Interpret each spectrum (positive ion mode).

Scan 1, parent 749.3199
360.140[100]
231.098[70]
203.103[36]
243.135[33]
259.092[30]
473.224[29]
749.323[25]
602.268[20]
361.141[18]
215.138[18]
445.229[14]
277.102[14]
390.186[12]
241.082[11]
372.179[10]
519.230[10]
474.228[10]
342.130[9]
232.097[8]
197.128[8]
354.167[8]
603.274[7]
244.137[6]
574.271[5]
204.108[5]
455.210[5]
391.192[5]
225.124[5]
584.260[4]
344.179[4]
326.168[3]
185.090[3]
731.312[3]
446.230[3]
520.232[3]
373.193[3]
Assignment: Ion C40H42FN8O6+; neutral C40H41FN8O6, RDBE 24; structure open. Eluted at 2.0 min.
Peaks: m/z 749.323 precursor; m/z 342.130 C23H17FNO+; m/z 243.135 C11H19N2O4+; m/z 232.097 C13H14NO3+; m/z 231.098 C9H15N2O5+; m/z 225.124 C11H17N2O3+; m/z 203.103 C8H15N2O4+

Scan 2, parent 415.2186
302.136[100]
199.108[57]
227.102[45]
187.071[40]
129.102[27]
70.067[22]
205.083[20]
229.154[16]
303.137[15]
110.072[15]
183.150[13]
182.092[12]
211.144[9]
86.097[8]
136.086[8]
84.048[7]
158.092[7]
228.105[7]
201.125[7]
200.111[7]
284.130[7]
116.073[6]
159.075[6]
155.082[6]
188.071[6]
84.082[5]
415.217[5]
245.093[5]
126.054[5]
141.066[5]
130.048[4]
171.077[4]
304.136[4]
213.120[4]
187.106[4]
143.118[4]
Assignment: Likely formula C18H30N4O7 ([M+H]+, ion C18H31N4O7+). Eluted at 0.8 min.
Chance of each structure for C18H30N4O7 [M+H]+: CCC(C)C(N)C(=O)N1CCCC1C(=O)NC(CCC(=O)O)C(=O)NCC(=O)O (in silico) (9%); CC(C)CC(N)C(=O)N1CCCC1C(=O)NC(CCC(=O)O)C(=O)NCC(=O)O (in silico) (7%); something else (84%)
Peaks: m/z 415.217 precursor; m/z 302.136 C12H20N3O6+; m/z 284.130 C17H18NO3+; m/z 227.102 C10H15N2O4+; m/z 211.144 C11H19N2O2+; m/z 205.083 C7H13N2O5+; m/z 201.125 C9H17N2O3+; m/z 199.108 C9H15N2O3+; m/z 188.071 C11H10NO2+; m/z 187.071 C7H11N2O4+; m/z 183.150 C10H19N2O+; m/z 182.092 C8H12N3O2+; m/z 171.077 C7H11N2O3+; m/z 155.082 C7H11N2O2+; m/z 141.066 C6H9N2O2+; m/z 110.072 C5H8N3+; m/z 86.097 C5H12N+; m/z 84.082 C5H10N+

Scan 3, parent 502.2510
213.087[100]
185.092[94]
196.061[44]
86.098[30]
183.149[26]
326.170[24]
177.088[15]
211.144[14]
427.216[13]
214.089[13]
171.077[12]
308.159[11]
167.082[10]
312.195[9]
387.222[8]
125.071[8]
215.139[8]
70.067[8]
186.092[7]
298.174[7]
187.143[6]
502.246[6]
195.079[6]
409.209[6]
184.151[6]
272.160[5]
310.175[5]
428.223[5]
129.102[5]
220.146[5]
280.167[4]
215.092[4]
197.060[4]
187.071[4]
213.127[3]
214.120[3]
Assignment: Likely formula C21H35N5O9 ([M+H]+, ion C21H36N5O9+). Eluted at 1.2 min.
Peaks: m/z 409.209 C19H29N4O6+ (loss of C2H7NO3); m/z 280.167 C14H22N3O3+; m/z 272.160 C12H22N3O4+; m/z 220.146 C12H18N3O+; m/z 215.139 C10H19N2O3+; m/z 213.087 C9H13N2O4+; m/z 211.144 C11H19N2O2+; m/z 196.061 C9H10NO4+; m/z 186.092 C12H12NO+; m/z 185.092 C8H13N2O3+; m/z 183.149 C10H19N2O+; m/z 177.088 C6H13N2O4+; m/z 171.077 C7H11N2O3+; m/z 167.082 C8H11N2O2+; m/z 125.071 C6H9N2O+

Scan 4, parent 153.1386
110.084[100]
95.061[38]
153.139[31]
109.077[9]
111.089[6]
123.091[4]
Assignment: Ion formula C9H17N2+; adduct and structure open. Eluted at 1.9 min.
Peaks: m/z 153.139 precursor; m/z 109.077 C6H9N2+ (loss of C3H8); m/z 95.061 C5H7N2+ (loss of C4H10)

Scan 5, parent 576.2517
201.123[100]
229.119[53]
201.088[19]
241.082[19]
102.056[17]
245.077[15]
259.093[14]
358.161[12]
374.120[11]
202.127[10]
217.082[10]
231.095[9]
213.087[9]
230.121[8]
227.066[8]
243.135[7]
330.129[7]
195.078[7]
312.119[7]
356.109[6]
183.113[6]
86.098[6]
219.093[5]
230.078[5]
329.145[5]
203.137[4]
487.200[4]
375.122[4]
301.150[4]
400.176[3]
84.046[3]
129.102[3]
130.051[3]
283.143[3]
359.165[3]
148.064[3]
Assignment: Likely formula C23H37N5O12 ([M+H]+, ion C23H38N5O12+). Class: Polypeptides. Eluted at 1.3 min.
Chance of each structure for C23H37N5O12 [M+H]+: CC(C)CC(NC(=O)C(N)CC(=O)O)C(=O)NC(CCC(=O)O)C(=O)NC(CCC(=O)O)C(=O)NC(C)C(=O)O (in silico) (7%); CCC(C)C(NC(=O)C(N)CC(=O)O)C(=O)NC(CCC(=O)O)C(=O)NC(CCC(=O)O)C(=O)NC(C)C(=O)O (in silico) (5%); something else (88%)
Peaks: m/z 374.120 C14H20N3O9+; m/z 358.161 C15H24N3O7+; m/z 356.109 C14H18N3O8+; m/z 330.129 C13H20N3O7+; m/z 329.145 C12H25O10+; m/z 312.119 C13H18N3O6+; m/z 259.093 C10H15N2O6+; m/z 245.077 C9H13N2O6+; m/z 243.135 C11H19N2O4+; m/z 241.082 C10H13N2O5+; m/z 231.095 C4H15N4O7+; m/z 230.078 C8H12N3O5+; m/z 229.119 C10H17N2O4+; m/z 227.066 C9H11N2O5+; m/z 219.093 C15H11N2+; m/z 217.082 C8H13N2O5+; m/z 213.087 C9H13N2O4+; m/z 201.123 C9H17N2O3+; m/z 201.088 C8H13N2O4+; m/z 183.113 C9H15N2O2+; m/z 102.056 C4H8NO2+

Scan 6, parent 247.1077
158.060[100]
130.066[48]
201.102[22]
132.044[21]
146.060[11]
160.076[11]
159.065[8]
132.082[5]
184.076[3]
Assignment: Likely formula C13H14N2O3 ([M+H]+, ion C13H15N2O3+). Class: Carboxylic acids and derivatives. Eluted at 0.9 min.
Chance of each structure for C13H14N2O3 [M+H]+: CC1NC(C(=O)O)CC12C(=O)Nc1ccccc12 (in silico) (10%); CC1NC(C)C2(OC1=O)C(=O)Nc1ccccc12 (in silico) (3%); something else (87%)
Peaks: m/z 201.102 C12H13N2O+ (loss of CH2O2); m/z 160.076 C10H10NO+ (loss of C3H5NO2); m/z 158.060 C10H8NO+ (loss of C3H7NO2); m/z 146.060 C9H8NO+; m/z 132.082 C9H10N+; m/z 132.044 C8H6NO+; m/z 130.066 C9H8N+

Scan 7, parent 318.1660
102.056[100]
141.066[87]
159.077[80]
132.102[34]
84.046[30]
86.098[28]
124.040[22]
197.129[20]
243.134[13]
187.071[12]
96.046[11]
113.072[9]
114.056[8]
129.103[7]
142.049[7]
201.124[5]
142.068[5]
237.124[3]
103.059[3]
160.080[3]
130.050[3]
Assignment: Likely formula C13H23N3O6 ([M+H]+, ion C13H24N3O6+). Class: Carboxylic acids and derivatives. Eluted at 0.8 min.
Chance of each structure for C13H23N3O6 [M+H]+: Gly-Glu-Leu, CC(C)CC(NC(=O)C(CCC(=O)O)NC(=O)CN)C(=O)O (12%); Gly-Glu-Ile, CCC(C)C(NC(=O)C(CCC(=O)O)NC(=O)CN)C(=O)O (8%); something else (80%)
Peaks: m/z 243.134 C11H19N2O4+ (loss of C2H5NO2); m/z 201.124 C9H17N2O3+; m/z 197.129 C10H17N2O2+; m/z 187.071 C7H11N2O4+; m/z 159.077 C6H11N2O3+; m/z 142.049 C6H8NO3+; m/z 141.066 C6H9N2O2+; m/z 132.102 C6H14NO2+; m/z 124.040 C6H6NO2+; m/z 114.056 C5H8NO2+; m/z 113.072 C5H9N2O+; m/z 102.056 C4H8NO2+; m/z 96.046 C5H6NO+

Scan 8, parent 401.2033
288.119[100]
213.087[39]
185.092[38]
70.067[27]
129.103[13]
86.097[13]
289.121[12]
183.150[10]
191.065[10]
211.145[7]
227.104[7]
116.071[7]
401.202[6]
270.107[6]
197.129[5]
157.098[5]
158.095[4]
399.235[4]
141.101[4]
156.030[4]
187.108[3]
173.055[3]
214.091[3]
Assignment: Likely formula C17H28N4O7 ([M+H]+, ion C17H29N4O7+). Eluted at 0.8 min.
Peaks: m/z 401.202 precursor; m/z 288.119 C11H18N3O6+; m/z 227.104 C10H15N2O4+; m/z 213.087 C9H13N2O4+; m/z 211.145 C11H19N2O2+; m/z 197.129 C10H17N2O2+; m/z 185.092 C8H13N2O3+; m/z 183.150 C10H19N2O+; m/z 157.098 C7H13N2O2+; m/z 116.071 C5H10NO2+; m/z 86.097 C5H12N+

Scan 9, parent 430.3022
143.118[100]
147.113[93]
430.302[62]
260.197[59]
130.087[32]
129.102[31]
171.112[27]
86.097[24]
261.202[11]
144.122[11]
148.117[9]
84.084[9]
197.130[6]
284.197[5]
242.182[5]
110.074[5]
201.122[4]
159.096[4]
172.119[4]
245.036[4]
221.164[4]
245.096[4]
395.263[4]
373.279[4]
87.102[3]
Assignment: Best formula C20H39N5O5 as [M+H]+; not identified further. Eluted at 1.5 min.
Peaks: m/z 430.302 precursor; m/z 284.197 C14H26N3O3+; m/z 260.197 C12H26N3O3+; m/z 147.113 C6H15N2O2+; m/z 143.118 C7H15N2O+; m/z 130.087 C6H12NO2+; m/z 86.097 C5H12N+

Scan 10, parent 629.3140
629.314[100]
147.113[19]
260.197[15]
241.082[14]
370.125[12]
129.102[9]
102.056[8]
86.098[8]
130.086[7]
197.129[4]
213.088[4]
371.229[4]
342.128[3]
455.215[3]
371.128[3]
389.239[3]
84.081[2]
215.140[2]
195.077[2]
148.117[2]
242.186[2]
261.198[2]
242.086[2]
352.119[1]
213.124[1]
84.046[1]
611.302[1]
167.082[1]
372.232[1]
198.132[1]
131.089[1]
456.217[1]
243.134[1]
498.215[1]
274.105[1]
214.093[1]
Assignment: Likely formula C27H44N6O11 ([M+H]+, ion C27H45N6O11+). Class: Polypeptides. Eluted at 1.4 min.
Chance of each structure: CCC(C)C(NC(=O)C(CCC(=O)O)NC(=O)C(CCC(=O)O)NC(=O)C1CCC(=O)N1)C(=O)NC(CCCCN)C(=O)O as [M+H]+ (in silico) (8%); CC(C)CC(NC(=O)C(CCC(=O)O)NC(=O)C(CCC(=O)O)NC(=O)C1CCC(=O)N1)C(=O)NC(CCCCN)C(=O)O as [M+H]+ (in silico) (7%); CC(C)CC(NC(=O)C(CCC(=O)O)NC(=O)C(CCC(=O)O)NC(=O)C(N)CCC(=O)O)C(=O)NC(CCCCN)C(=O)O as [M+H-H2O]+ (3%); something else (82%)
Peaks: m/z 629.314 precursor; m/z 455.215 C20H31N4O8+; m/z 389.239 C17H33N4O6+; m/z 370.125 C15H20N3O8+; m/z 260.197 C12H26N3O3+; m/z 243.134 C11H19N2O4+; m/z 241.082 C10H13N2O5+; m/z 215.140 C10H19N2O3+; m/z 213.124 C10H17N2O3+; m/z 213.088 C9H13N2O4+; m/z 197.129 C10H17N2O2+; m/z 195.077 C9H11N2O3+; m/z 167.082 C8H11N2O2+; m/z 147.113 C6H15N2O2+; m/z 130.086 C6H12NO2+; m/z 102.056 C4H8NO2+; m/z 84.081 C5H10N+

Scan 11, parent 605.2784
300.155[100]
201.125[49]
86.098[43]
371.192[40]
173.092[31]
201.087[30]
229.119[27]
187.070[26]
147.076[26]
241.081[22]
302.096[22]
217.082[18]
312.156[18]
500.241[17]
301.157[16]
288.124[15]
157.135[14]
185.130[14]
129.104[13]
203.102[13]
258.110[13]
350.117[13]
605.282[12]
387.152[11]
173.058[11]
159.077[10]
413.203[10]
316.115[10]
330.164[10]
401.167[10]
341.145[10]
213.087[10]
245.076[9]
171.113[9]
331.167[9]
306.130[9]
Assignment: Likely formula C24H40N6O12 ([M+H]+, ion C24H41N6O12+). Class: Polypeptides. Eluted at 0.8 min.
Peaks: m/z 605.282 precursor; m/z 350.117 C7H20N5O11+; m/z 341.145 C13H25O10+; m/z 316.115 C12H18N3O7+; m/z 312.156 C14H22N3O5+; m/z 306.130 C11H20N3O7+; m/z 288.124 C16H18NO4+; m/z 258.110 C12H18O6+•; m/z 217.082 C8H13N2O5+; m/z 213.087 C9H13N2O4+; m/z 201.087 C8H13N2O4+; m/z 187.070 C5H9N5O3+•; m/z 185.130 C9H17N2O2+; m/z 173.092 C7H13N2O3+; m/z 173.058 C7H5N6+; m/z 171.113 C8H15N2O2+; m/z 159.077 C6H11N2O3+; m/z 157.135 C8H17N2O+

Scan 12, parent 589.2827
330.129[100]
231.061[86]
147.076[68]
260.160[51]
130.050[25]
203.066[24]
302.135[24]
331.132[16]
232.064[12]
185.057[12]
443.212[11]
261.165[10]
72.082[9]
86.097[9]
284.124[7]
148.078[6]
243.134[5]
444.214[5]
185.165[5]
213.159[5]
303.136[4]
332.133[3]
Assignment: Likely formula C24H40N6O11 ([M+H]+, ion C24H41N6O11+). Eluted at 1.6 min.
Peaks: m/z 302.135 C12H20N3O6+; m/z 284.124 C12H18N3O5+; m/z 243.134 C11H19N2O4+; m/z 231.061 C8H11N2O6+; m/z 203.066 C7H11N2O5+; m/z 185.165 C10H21N2O+; m/z 147.076 C5H11N2O3+; m/z 130.050 C5H8NO3+; m/z 86.097 C5H12N+

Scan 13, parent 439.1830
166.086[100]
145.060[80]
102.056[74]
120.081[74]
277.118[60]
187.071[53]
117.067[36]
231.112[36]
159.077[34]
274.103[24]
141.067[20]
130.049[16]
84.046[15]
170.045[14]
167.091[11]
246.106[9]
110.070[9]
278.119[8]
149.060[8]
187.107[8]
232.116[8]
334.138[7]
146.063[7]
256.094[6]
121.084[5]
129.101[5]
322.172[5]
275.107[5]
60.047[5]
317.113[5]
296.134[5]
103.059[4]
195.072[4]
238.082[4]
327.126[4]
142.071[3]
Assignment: Likely formula C19H26N4O8 ([M+H]+, ion C19H27N4O8+). Class: Polypeptides. Eluted at 1.3 min.
Chance of each structure for C19H26N4O8 [M+H]+: NC(CO)C(=O)NCC(=O)NC(CCC(=O)O)C(=O)NC(Cc1ccccc1)C(=O)O (in silico) (23%); something else (77%)
Peaks: m/z 317.113 C16H17N2O5+; m/z 296.134 C11H22NO8+; m/z 277.118 C14H17N2O4+; m/z 256.094 C10H14N3O5+; m/z 238.082 C10H12N3O4+; m/z 195.072 C4H11N4O5+; m/z 170.045 C7H8NO4+; m/z 166.086 C9H12NO2+; m/z 159.077 C6H11N2O3+; m/z 149.060 C9H9O2+; m/z 145.060 C5H9N2O3+; m/z 141.067 C6H9N2O2+; m/z 120.081 C8H10N+; m/z 117.067 C4H9N2O2+; m/z 102.056 C4H8NO2+

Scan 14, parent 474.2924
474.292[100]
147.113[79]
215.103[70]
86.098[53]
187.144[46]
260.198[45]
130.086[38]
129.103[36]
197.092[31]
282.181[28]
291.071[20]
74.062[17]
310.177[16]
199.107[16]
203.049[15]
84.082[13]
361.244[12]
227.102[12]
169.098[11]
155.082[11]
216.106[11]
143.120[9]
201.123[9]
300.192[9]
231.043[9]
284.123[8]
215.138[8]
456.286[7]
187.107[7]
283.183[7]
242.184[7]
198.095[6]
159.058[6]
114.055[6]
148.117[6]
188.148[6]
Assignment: Likely formula C21H39N5O7 ([M+H]+, ion C21H40N5O7+). Class: Carboxylic acids and derivatives. Eluted at 1.4 min.
Chance of each structure for C21H39N5O7 [M+H]+: CC(=O)NC(C)C(=O)NC(C(=O)NC(CC(C)C)C(=O)NC(CCCCN)C(=O)O)C(C)O (in silico) (13%); something else (87%)
Peaks: m/z 474.292 precursor; m/z 361.244 C16H33N4O5+; m/z 310.177 C15H24N3O4+; m/z 300.192 C14H26N3O4+; m/z 282.181 C14H24N3O3+; m/z 260.198 C12H26N3O3+; m/z 227.102 C8H13N5O3+•; m/z 215.103 C9H15N2O4+; m/z 199.107 C7H13N5O2+•; m/z 197.092 C9H13N2O3+; m/z 187.144 C9H19N2O2+; m/z 169.098 C8H13N2O2+; m/z 155.082 C7H11N2O2+; m/z 147.113 C6H15N2O2+; m/z 130.086 C6H12NO2+; m/z 114.055 C5H8NO2+

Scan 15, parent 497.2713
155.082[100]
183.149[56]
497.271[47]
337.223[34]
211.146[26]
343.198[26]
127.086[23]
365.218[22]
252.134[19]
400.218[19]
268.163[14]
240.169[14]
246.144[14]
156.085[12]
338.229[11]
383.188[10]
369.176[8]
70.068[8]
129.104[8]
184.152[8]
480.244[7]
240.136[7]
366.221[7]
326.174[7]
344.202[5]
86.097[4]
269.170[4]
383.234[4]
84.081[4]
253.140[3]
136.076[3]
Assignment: Likely formula C22H36N6O7 ([M+H]+, ion C22H37N6O7+). Class: Polypeptides. Eluted at 1.7 min.
Peaks: m/z 497.271 precursor; m/z 369.176 C16H25N4O6+; m/z 365.218 C18H29N4O4+; m/z 343.198 C15H27N4O5+; m/z 268.163 C8H22N5O5+; m/z 252.134 C12H18N3O3+; m/z 240.169 C10H20N6O+•; m/z 183.149 C10H19N2O+; m/z 155.082 C7H11N2O2+; m/z 127.086 C6H11N2O+; m/z 86.097 C5H12N+

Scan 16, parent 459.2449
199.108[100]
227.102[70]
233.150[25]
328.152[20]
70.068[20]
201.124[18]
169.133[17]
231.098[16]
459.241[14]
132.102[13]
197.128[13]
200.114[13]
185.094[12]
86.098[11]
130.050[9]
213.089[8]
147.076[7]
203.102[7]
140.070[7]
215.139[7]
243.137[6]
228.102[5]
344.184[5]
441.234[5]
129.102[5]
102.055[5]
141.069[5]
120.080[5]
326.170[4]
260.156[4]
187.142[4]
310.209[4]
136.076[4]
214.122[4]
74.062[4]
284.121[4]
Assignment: Likely formula C20H34N4O8 ([M+H]+, ion C20H35N4O8+). Eluted at 1.9 min.
Chance of each structure for C20H34N4O8 [M+H]+: CCC(C)C(NC(=O)C(NC(=O)C(CCC(=O)O)NC(=O)C1CCCN1)C(C)O)C(=O)O (in silico) (7%); CC(C)CC(NC(=O)C(NC(=O)C(CCC(=O)O)NC(=O)C1CCCN1)C(C)O)C(=O)O (in silico) (6%); something else (87%)
Peaks: m/z 459.241 precursor; m/z 441.234 C20H33N4O7+ (loss of H2O); m/z 328.152 C14H22N3O6+; m/z 233.150 C10H21N2O4+; m/z 231.098 C9H15N2O5+; m/z 228.102 C14H14NO2+; m/z 227.102 C10H15N2O4+; m/z 215.139 C10H19N2O3+; m/z 203.102 C8H15N2O4+; m/z 201.124 C9H17N2O3+; m/z 199.108 C9H15N2O3+; m/z 197.128 C10H17N2O2+; m/z 185.094 C11H11N3+•; m/z 169.133 C9H17N2O+; m/z 147.076 C5H11N2O3+; m/z 141.069 C11H9+; m/z 132.102 C6H14NO2+; m/z 130.050 C5H8NO3+; m/z 102.055 C4H8NO2+

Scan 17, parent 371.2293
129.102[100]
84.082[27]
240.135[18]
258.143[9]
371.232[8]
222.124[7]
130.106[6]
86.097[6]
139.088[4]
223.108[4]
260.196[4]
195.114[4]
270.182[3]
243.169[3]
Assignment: Ion formula C17H31N4O5+; adduct and structure open. Eluted at 1.8 min.
Chance of each structure: Glu-Lys-Leu, CC(C)CC(NC(=O)C(CCCCN)NC(=O)C(N)CCC(=O)O)C(=O)O as [M+H-H2O]+ (6%); CC(C)CC(NC(=O)C(CCCCN)NC(=O)C1CCC(=O)N1)C(=O)O as [M+H]+ (in silico) (4%); Glu-Lys-Ile, CCC(C)C(NC(=O)C(CCCCN)NC(=O)C(N)CCC(=O)O)C(=O)O as [M+H-H2O]+ (4%); something else (86%)
Peaks: m/z 371.232 precursor; m/z 240.135 C11H18N3O3+; m/z 222.124 C11H16N3O2+; m/z 86.097 C5H12N+

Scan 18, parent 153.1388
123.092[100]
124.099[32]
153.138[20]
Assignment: Ion formula C9H17N2+; adduct and structure open. Class: Azoles. Eluted at 1.4 min.
Peaks: m/z 153.138 precursor; m/z 123.092 C7H11N2+ (loss of C2H6)

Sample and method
Source given for the study: food metagenome
MS platform: maXis
Preparation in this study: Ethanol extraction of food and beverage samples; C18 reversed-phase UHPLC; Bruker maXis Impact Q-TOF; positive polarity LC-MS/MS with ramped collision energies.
Extract: ethanol
Material: food and beverage
Method: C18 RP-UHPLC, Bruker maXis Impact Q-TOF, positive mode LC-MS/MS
Title: Global Foodomics dataset 3500
